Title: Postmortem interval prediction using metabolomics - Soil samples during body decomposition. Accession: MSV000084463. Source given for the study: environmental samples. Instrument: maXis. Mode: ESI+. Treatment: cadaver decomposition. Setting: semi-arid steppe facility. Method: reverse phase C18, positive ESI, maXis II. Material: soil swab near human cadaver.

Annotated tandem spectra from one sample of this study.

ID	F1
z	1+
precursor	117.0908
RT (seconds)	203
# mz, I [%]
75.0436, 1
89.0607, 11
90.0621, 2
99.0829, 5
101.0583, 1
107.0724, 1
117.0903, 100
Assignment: C6H13O2+; most likely C6H12O2 as [M+H]+. No structure assigned.
Peak formulas, by exact mass: m/z 75.0436 C3H7O2+ (C3H6 lost) | m/z 89.0607 C4H9O2+ (C2H4 lost) | m/z 101.0583 C5H9O2+ (CH4 lost) | m/z 117.0903 C6H13O2+ precursor
Ranked candidates for C6H12O2 [M+H]+: hexanoate, CCCCCC(=O)O 0.37 | 4-Methylvaleric acid, CC(C)CCC(=O)O 0.07 | 2-Methylvaleric Acid, CCCC(C)C(=O)O 0.04 | 2,2-dimethylbutyric acid, CCC(C)(C)C(=O)O 0.03 | 2-ethylbutyric acid, CCC(CC)C(=O)O 0.03 | none of these 0.46

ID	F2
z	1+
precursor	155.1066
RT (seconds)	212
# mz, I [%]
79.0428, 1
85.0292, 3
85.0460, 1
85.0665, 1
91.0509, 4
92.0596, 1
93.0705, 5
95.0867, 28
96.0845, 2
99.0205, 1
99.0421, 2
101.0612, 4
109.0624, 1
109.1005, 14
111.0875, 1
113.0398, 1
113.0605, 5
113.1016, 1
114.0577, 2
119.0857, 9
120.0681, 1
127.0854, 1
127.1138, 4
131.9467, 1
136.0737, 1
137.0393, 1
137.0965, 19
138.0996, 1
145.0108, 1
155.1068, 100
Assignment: Ion formula C9H15O2+; adduct and structure open.
Peak formulas, by exact mass: m/z 85.0292 C4H5O2+ (C5H10 lost) | m/z 93.0705 C7H9+ (C2H6O2 lost) | m/z 95.0867 C7H11+ (C2H4O2 lost) | m/z 99.0421 C5H7O2+ (C4H8 lost) | m/z 101.0612 C5H9O2+ (C4H6 lost) | m/z 109.1005 C8H13+ (CH2O2 lost) | m/z 113.0605 C6H9O2+ (C3H6 lost) | m/z 119.0857 C9H11+ (2 H2O lost) | m/z 137.0965 C9H13O+ (H2O lost) | m/z 155.1068 C9H15O2+ precursor

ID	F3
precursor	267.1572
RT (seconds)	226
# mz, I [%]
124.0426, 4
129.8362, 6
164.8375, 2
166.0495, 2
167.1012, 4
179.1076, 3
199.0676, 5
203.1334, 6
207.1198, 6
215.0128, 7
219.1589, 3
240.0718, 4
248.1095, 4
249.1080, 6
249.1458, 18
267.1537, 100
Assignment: No confident match or formula.

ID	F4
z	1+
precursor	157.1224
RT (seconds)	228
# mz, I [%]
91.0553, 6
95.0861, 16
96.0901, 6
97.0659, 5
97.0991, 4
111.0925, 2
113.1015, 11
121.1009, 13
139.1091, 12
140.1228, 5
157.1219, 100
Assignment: C9H17O2+; most likely C9H16O2 as [M+H]+. No structure assigned.
Peak formulas, by exact mass: m/z 91.0553 C7H7+ (C2H10O2 lost) | m/z 95.0861 C7H11+ (C2H6O2 lost) | m/z 97.0659 C6H9O+ (C3H8O lost) | m/z 121.1009 C9H13+ (2 H2O lost) | m/z 157.1219 C9H17O2+ precursor
Ranked candidates for C9H16O2 [M+H]+: Delta-nonalactone, CCCCC1CCCC(=O)O1 0.32 | 3-Methyl-4-octanolide, CCCCC1OC(=O)CC1C 0.06 | -Nonanolactone, CCCCCC1CCC(=O)O1 0.05 | none of these 0.57

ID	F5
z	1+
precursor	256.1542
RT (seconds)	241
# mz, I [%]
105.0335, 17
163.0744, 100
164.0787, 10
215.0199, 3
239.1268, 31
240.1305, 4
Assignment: C13H22NO4+; most likely C13H18O4 as [M+NH4]+. No structure assigned. Class: Benzene and substituted derivatives.
Peak formulas, by exact mass: m/z 105.0335 C7H5O+ | m/z 163.0744 C10H11O2+ (C3H11NO2 lost) | m/z 239.1268 C13H19O4+ (NH3 lost)

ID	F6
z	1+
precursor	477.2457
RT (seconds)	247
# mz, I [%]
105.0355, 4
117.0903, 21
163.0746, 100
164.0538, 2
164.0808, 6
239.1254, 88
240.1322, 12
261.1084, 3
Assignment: Ion formula C26H37O8+; adduct and structure open.
Peak formulas, by exact mass: m/z 117.0903 C6H13O2+ | m/z 163.0746 C10H11O2+ | m/z 239.1254 C13H19O4+

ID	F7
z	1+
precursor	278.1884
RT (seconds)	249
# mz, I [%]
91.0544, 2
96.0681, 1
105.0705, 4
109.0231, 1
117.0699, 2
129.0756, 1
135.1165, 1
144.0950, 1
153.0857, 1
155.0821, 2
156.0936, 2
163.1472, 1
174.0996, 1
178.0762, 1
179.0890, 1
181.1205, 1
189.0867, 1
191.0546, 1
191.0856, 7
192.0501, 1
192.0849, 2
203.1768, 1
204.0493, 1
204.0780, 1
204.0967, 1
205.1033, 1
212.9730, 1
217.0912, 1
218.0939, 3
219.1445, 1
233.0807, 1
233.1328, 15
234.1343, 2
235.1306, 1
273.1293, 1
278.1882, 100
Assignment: Ion formula C20H24N+; adduct and structure open.
Peak formulas, by exact mass: m/z 91.0544 C7H7+ | m/z 105.0705 C8H9+ | m/z 117.0699 C9H9+ | m/z 135.1165 C10H15+ | m/z 163.1472 C12H19+ | m/z 191.0856 C15H11+ (C5H13N lost) | m/z 205.1033 C16H13+ (C4H11N lost) | m/z 233.1328 C18H17+ (C2H7N lost) | m/z 278.1882 C20H24N+ precursor

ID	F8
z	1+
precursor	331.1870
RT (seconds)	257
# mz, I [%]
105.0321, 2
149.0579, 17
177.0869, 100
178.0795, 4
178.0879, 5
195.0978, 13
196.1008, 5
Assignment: Ion formula C18H28NaO4+; adduct and structure open.
Peak formulas, by exact mass: m/z 177.0869 C9H14NaO2+ | m/z 195.0978 C9H16NaO3+

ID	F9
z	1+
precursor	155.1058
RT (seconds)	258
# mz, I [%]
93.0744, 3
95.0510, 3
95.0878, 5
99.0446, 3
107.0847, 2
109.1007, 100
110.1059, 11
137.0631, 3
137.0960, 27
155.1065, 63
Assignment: C9H15O2+; most likely C9H14O2 as [M+H]+. No structure assigned.
Peak formulas, by exact mass: m/z 109.1007 C8H13+ (CH2O2 lost) | m/z 137.0960 C9H13O+ (H2O lost) | m/z 155.1065 C9H15O2+ precursor
Ranked candidates for C9H14O2 [M+H]+: 2-nonen-4-olide, CCCCCC1C=CC(=O)O1 0.43 | 2-butan-2-yl-2,3-dihydropyran-6-one, CCC(C)C1CC=CC(=O)O1 0.05 | 2-butyl-3-methyl-2H-furan-5-one, CCCCC1OC(=O)C=C1C 0.03 | none of these 0.49

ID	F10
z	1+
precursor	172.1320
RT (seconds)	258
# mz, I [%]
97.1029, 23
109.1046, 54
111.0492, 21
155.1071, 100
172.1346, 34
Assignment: Ion formula C9H18NO2+; adduct and structure open.
Peak formulas, by exact mass: m/z 97.1029 C7H13+ (C2H5NO2 lost) | m/z 155.1071 C9H15O2+ (NH3 lost) | m/z 172.1346 C9H18NO2+ precursor

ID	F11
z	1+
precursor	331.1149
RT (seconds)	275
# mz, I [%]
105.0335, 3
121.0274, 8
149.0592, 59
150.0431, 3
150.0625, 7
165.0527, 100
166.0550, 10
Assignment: C18H19O6+; most likely C18H18O6 as [M+H]+. No structure assigned.
Peak formulas, by exact mass: m/z 121.0274 C7H5O2+ | m/z 149.0592 C9H9O2+ | m/z 165.0527 C9H9O3+
Ranked candidates for C18H18O6 [M+H]+: O=C(OCCOCCOC(=O)c1ccc(O)cc1)c1ccccc1 (in silico) 0.17 | O=C(OCCOCCOC(=O)c1ccccc1O)c1ccccc1 (in silico) 0.06 | none of these 0.77

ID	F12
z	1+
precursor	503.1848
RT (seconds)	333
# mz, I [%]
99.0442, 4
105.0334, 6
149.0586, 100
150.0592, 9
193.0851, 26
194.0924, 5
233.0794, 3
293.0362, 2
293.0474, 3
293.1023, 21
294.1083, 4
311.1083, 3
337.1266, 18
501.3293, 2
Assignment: C26H31O10+; most likely C26H30O10 as [M+H]+. No structure assigned.
Peak formulas, by exact mass: m/z 105.0334 C7H5O+ | m/z 149.0586 C9H9O2+ | m/z 193.0851 C11H13O3+ | m/z 293.1023 C15H17O6+ | m/z 337.1266 C17H21O7+
Ranked candidates for C26H30O10 [M+H]+: O=C(CCC(=O)OCCOCCOC(=O)c1ccccc1)OCCOCCOC(=O)c1ccccc1 (in silico) 0.22 | none of these 0.78

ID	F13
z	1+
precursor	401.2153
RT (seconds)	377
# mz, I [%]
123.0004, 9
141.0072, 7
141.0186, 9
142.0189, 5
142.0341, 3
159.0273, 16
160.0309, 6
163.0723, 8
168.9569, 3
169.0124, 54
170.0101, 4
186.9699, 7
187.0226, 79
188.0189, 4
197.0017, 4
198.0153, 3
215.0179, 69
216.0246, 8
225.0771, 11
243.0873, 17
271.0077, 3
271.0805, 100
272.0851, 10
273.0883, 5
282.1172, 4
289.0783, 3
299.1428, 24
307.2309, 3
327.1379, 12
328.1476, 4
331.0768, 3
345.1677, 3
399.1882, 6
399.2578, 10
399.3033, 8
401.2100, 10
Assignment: C20H33O8+; most likely C20H32O8 as [M+H]+. No structure assigned. Class: Carboxylic acids and derivatives.
Peak formulas, by exact mass: m/z 141.0186 C6H5O4+ | m/z 159.0273 C6H7O5+ | m/z 169.0124 C7H5O5+ | m/z 187.0226 C7H7O6+ | m/z 215.0179 C8H7O7+ | m/z 225.0771 C11H13O5+ | m/z 243.0873 C11H15O6+ | m/z 271.0805 C12H15O7+

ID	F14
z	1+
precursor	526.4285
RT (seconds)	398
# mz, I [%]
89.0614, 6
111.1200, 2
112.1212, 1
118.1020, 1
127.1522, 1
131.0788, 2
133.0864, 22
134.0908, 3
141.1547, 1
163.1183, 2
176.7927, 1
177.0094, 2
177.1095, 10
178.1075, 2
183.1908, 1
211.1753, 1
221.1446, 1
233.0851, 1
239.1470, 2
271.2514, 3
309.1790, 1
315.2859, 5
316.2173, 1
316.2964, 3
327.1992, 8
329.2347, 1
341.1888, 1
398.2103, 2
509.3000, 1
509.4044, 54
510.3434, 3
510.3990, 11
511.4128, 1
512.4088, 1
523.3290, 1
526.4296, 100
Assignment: Ion formula C27H60NO8+; adduct and structure open.
Peak formulas, by exact mass: m/z 239.1470 C10H23O6+ | m/z 327.1992 C14H31O8+ | m/z 509.4044 C27H57O8+ (NH3 lost) | m/z 510.3990 C26H56NO8+ (CH4 lost) | m/z 526.4296 C27H60NO8+ precursor

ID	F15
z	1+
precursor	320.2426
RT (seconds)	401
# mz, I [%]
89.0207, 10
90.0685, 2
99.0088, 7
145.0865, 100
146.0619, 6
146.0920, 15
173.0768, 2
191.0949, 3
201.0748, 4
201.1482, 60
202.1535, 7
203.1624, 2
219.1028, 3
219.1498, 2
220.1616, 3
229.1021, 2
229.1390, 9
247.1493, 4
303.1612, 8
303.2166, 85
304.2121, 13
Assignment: C16H34NO5+; most likely C16H30O5 as [M+NH4]+. No structure assigned.
Peak formulas, by exact mass: m/z 99.0088 C4H3O3+ | m/z 145.0865 C7H13O3+ | m/z 201.1482 C11H21O3+ | m/z 303.2166 C16H31O5+ (NH3 lost) | m/z 304.2121 C15H30NO5+ (CH4 lost)

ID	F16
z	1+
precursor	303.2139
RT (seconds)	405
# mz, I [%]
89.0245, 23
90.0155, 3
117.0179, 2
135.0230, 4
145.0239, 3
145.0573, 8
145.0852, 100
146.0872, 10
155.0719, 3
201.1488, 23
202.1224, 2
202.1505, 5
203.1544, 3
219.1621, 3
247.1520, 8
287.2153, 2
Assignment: C16H31O5+; most likely C16H30O5 as [M+H]+. No structure assigned.
Peak formulas, by exact mass: m/z 89.0245 C3H5O3+ | m/z 145.0852 C7H13O3+ | m/z 201.1488 C11H21O3+ | m/z 247.1520 C12H23O5+ (C4H8 lost)
Ranked candidates for C16H30O5 [M+H]+: dibutyl 2-butoxybutanedioate, CCCCOC(=O)CC(OCCCC)C(=O)OCCCC 0.50 | bis(2-methylpropyl) 2-(2-methylpropoxy)butanedioate, CC(C)COC(=O)CC(OCC(C)C)C(=O)OCC(C)C 0.15 | none of these 0.35

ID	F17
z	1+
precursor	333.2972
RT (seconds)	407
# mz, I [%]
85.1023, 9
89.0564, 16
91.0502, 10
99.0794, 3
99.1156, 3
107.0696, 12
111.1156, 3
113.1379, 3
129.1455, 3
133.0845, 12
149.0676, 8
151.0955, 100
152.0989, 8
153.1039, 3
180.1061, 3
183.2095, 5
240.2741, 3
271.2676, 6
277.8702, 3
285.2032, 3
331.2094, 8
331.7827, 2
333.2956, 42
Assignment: C19H41O4+; most likely C19H40O4 as [M+H]+. No structure assigned.
Peak formulas, by exact mass: m/z 85.1023 C6H13+ | m/z 107.0696 C4H11O3+ | m/z 151.0955 C6H15O4+ | m/z 183.2095 C13H27+
Ranked candidates for C19H40O4 [M+H]+: 2-[2-(2-tridecoxyethoxy)ethoxy]ethanol, CCCCCCCCCCCCCOCCOCCOCCO 0.51 | 2-[2-[2-(11-methyldodecoxy)ethoxy]ethoxy]ethanol, CC(C)CCCCCCCCCCOCCOCCOCCO 0.05 | none of these 0.44

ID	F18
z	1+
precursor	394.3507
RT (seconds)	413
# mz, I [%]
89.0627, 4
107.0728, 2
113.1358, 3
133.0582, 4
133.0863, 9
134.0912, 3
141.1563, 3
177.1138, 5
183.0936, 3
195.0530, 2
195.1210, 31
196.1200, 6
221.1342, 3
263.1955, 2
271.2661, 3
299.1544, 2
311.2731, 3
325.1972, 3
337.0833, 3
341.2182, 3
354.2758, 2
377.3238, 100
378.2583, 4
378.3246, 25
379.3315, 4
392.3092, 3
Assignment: C21H48NO5+; most likely C21H44O5 as [M+NH4]+. No structure assigned. Class: Organooxygen compounds.
Peak formulas, by exact mass: m/z 195.1210 C8H19O5+ | m/z 196.1200 C7H18NO5+ | m/z 377.3238 C21H45O5+ (NH3 lost)
Ranked candidates for C21H44O5 [M+NH4]+: 2-[2-[2-(2-tridecoxyethoxy)ethoxy]ethoxy]ethanol, CCCCCCCCCCCCCOCCOCCOCCOCCO 0.24 | 2-[2-[2-[2-(11-methyldodecoxy)ethoxy]ethoxy]ethoxy]ethanol, CC(C)CCCCCCCCCCOCCOCCOCCOCCO 0.10 | CCCCCCCCCC(C)CCOCCOCCOCCOCCO (in silico) 0.03 | none of these 0.63

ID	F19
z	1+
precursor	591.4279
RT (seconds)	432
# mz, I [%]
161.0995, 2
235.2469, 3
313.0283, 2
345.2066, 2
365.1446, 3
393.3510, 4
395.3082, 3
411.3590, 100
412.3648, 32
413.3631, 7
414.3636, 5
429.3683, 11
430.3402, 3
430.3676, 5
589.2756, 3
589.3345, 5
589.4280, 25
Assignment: C35H59O7+; most likely C35H58O7 as [M+H]+. No structure assigned.
Peak formulas, by exact mass: m/z 393.3510 C29H45+ | m/z 411.3590 C29H47O+ | m/z 429.3683 C29H49O2+
Ranked candidates for C35H58O7 [M+H]+: CCC(CCC(C)C1CCC2C3C(=O)C=C4CC(OC5OC(CO)C(O)C(O)C5O)CCC4(C)C3CCC12C)C(C)C 0.47 | none of these 0.53

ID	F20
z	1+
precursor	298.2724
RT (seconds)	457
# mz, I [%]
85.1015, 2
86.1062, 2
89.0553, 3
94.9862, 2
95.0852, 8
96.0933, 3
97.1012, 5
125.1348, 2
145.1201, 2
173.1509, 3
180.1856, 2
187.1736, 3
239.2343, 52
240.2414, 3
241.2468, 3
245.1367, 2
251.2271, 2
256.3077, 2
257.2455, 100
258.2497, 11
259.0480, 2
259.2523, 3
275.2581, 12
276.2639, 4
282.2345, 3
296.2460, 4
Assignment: Ion formula C18H36NO2+; adduct and structure open.
Peak formulas, by exact mass: m/z 95.0852 C7H11+ | m/z 97.1012 C7H13+ | m/z 239.2343 C16H31O+ (C2H5NO lost) | m/z 257.2455 C16H33O2+ (C2H3N lost)

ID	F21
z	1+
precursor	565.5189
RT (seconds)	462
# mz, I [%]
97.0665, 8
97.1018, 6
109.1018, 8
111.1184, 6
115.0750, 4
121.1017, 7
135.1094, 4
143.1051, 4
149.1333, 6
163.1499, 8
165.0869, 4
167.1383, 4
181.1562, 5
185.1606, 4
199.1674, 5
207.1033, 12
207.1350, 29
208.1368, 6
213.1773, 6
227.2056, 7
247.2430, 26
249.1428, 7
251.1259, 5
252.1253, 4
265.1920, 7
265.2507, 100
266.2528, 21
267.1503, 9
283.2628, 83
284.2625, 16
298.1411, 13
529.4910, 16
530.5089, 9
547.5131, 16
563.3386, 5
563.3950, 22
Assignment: Ion formula C36H69O4+; adduct and structure open.
Peak formulas, by exact mass: m/z 97.0665 C6H9O+ | m/z 97.1018 C7H13+ | m/z 109.1018 C8H13+ | m/z 111.1184 C8H15+ | m/z 115.0750 C6H11O2+ | m/z 121.1017 C9H13+ | m/z 143.1051 C8H15O2+ | m/z 149.1333 C11H17+ | m/z 163.1499 C12H19+ | m/z 199.1674 C12H23O2+ | m/z 247.2430 C18H31+ | m/z 265.2507 C18H33O+ | m/z 283.2628 C18H35O2+ | m/z 547.5131 C36H67O3+ (H2O lost)
